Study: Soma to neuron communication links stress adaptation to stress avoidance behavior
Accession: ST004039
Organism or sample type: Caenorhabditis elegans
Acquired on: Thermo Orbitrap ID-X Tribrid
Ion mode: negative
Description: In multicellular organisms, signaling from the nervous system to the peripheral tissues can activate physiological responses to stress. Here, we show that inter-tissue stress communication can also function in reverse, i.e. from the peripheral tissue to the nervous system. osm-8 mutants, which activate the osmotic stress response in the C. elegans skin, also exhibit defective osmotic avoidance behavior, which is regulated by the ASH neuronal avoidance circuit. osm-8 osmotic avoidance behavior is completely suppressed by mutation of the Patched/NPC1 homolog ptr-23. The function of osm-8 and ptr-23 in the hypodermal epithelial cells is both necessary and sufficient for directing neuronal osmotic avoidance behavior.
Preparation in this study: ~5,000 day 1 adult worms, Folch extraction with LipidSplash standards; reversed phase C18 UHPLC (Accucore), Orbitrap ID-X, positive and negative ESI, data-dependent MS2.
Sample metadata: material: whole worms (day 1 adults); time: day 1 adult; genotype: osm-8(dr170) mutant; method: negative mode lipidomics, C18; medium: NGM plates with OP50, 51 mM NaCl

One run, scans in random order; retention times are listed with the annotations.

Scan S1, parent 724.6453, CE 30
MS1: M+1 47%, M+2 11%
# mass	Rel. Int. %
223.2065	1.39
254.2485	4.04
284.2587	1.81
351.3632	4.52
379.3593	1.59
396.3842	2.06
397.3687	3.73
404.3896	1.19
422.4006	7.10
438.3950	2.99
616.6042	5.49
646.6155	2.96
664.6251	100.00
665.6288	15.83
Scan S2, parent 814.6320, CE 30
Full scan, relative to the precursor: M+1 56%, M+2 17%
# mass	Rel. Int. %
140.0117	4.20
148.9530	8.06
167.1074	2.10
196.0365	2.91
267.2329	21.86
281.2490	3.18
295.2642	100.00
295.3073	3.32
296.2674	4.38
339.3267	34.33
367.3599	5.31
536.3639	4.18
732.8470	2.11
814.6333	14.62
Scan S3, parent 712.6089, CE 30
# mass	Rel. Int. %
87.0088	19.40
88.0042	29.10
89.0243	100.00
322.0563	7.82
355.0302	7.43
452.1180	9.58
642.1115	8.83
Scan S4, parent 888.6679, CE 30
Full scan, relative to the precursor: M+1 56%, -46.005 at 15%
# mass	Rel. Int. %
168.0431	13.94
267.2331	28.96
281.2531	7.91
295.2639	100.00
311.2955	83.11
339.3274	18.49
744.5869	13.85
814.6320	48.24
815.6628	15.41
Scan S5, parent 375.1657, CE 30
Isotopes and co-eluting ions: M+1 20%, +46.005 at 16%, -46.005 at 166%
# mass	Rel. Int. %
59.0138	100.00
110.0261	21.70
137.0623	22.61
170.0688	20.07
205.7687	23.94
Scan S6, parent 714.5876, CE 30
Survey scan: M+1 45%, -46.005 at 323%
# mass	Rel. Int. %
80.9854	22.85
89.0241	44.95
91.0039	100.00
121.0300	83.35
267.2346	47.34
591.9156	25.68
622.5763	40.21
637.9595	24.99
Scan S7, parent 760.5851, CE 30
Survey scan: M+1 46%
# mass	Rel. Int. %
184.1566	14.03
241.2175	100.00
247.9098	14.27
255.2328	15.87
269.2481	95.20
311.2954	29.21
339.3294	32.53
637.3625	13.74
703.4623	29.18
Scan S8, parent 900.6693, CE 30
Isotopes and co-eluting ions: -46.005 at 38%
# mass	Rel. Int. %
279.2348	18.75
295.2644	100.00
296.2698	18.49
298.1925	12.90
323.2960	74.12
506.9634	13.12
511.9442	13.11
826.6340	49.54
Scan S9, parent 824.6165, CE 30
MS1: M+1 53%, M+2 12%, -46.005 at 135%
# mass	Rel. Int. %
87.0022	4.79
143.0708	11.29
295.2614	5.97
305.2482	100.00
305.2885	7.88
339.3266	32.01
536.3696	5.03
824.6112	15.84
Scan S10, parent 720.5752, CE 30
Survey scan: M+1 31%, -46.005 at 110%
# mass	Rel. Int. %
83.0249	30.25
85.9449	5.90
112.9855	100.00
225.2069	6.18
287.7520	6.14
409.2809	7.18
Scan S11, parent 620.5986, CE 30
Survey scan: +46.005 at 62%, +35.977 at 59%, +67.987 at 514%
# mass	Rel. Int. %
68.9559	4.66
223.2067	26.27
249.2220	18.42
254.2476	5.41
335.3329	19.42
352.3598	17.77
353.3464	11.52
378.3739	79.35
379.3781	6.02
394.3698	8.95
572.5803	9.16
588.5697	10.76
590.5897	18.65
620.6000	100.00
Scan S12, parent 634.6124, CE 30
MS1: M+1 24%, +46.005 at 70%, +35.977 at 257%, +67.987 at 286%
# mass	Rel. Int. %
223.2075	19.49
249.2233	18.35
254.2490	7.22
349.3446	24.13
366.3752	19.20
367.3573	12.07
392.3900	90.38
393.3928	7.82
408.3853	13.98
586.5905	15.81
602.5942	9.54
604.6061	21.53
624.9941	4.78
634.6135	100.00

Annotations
S1 (724.6453): C44H86NO6-; most likely C42H83NO4 as [M+CH3COO]-. No structure assigned. Likely class: Sphingolipids. Eluted at 1124 s.
Annotated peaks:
- m/z 664.6251 C42H82NO4- (C2H4O2 lost)
- m/z 616.6042 C41H78NO2-
- m/z 422.4006 C27H52NO2-
- m/z 351.3632 C24H47O-
- m/z 254.2485 C16H32NO-
S2 (814.6320): Level 3: PE 19:1_22:0 | C46H90NO8P | [M-H]-. Eluted at 1126 s.
Annotated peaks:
- m/z 814.6333 C46H89NO8P- (precursor)
- m/z 339.3267 C22H43O2-
- m/z 295.2642 C19H35O2-
- m/z 267.2329 C17H31O2-
- m/z 140.0117 C2H7NO4P-
S3 (712.6089): C42H82NO7- fits the precursor and fragments; [M+CH3COO]- of C40H79NO5. Structure not assigned. Eluted at 1034 s.
Annotated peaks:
- m/z 89.0243 C3H5O3-
- m/z 88.0042 C2H2NO3-
- m/z 87.0088 C3H3O3-
S4 (888.6679): Head-group and chain ions give phosphatidylcholine: PC 19:1_20:0, C47H92NO8P, [M+CH3COO]-. Eluted at 1059 s.
Annotated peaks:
- m/z 814.6320 C46H89NO8P- (C3H6O2 lost)
- m/z 339.3274 C22H43O2-
- m/z 311.2955 C20H39O2-
- m/z 295.2639 C19H35O2-
- m/z 267.2331 C17H31O2-
- m/z 168.0431 C4H11NO4P-
S5 (375.1657): Composition C17H27O9-; not identified further. This ion alone may not settle the call. (p = 0.92). Eluted at 1602 s.
Annotated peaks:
- m/z 59.0138 C2H3O2-
S6 (714.5876): Composition C41H80NO8-; not identified further. This ion alone may not settle the call. Eluted at 1034 s.
Annotated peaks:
- m/z 622.5763 C39H76NO4- (C2H4O4 lost)
- m/z 121.0300 C7H5O2-
- m/z 91.0039 C2H3O4-
- m/z 89.0241 C3H5O3-
S7 (760.5851): Lipid PE 37:0 (C42H84NO8P, [M-H]-); chains and positions are not fixed. (p = 0.94). Eluted at 1052 s.
Annotated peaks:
- m/z 311.2954 C20H39O2-
- m/z 269.2481 C17H33O2-
- m/z 255.2328 C16H31O2-
- m/z 241.2175 C15H29O2-
S8 (900.6693): Lipid: PC 19:1_21:1 (C48H92NO8P, [M+CH3COO]-). Eluted at 1035 s.
Annotated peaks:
- m/z 826.6340 C47H89NO8P- (C3H6O2 lost)
- m/z 323.2960 C21H39O2-
- m/z 295.2644 C19H35O2-
S9 (824.6165): Composition C47H87NO8P-; not identified further. Likely class: Glycerophospholipids. Eluted at 1065 s.
Annotated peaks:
- m/z 824.6112 C47H87NO8P- (precursor)
- m/z 339.3266 C22H43O2-
- m/z 305.2482 C20H33O2-
- m/z 143.0708 C7H11O3-
S10 (720.5752): Composition C41H77F3NO5-; not identified further. Likely class: Sphingolipids. This ion alone may not settle the call. (p = 0.98). Eluted at 1067 s.
Annotated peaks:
- m/z 112.9855 C2F3O2-
S11 (620.5986): Lipid Cer 40:1;O2 (C40H79NO3, [M-H]-); chains and positions are not fixed. Eluted at 1099 s.
Annotated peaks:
- m/z 620.6000 C40H78NO3- (precursor)
- m/z 590.5897 C39H76NO2- (CH2O lost)
- m/z 394.3698 C25H48NO2-
- m/z 378.3739 C25H48NO-
- m/z 249.2220 C17H29O-
- m/z 223.2067 C15H27O-
S12 (634.6124): C41H80NO3-; most likely C41H81NO3 as [M-H]-. No structure assigned. Likely class: Sphingolipids. Eluted at 1127 s.
Annotated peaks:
- m/z 634.6135 C41H80NO3- (precursor)
- m/z 408.3853 C26H50NO2-
- m/z 392.3900 C26H50NO-
- m/z 367.3573 C24H47O2-
- m/z 254.2490 C16H32NO-
- m/z 249.2233 C17H29O-
- m/z 223.2075 C15H27O-
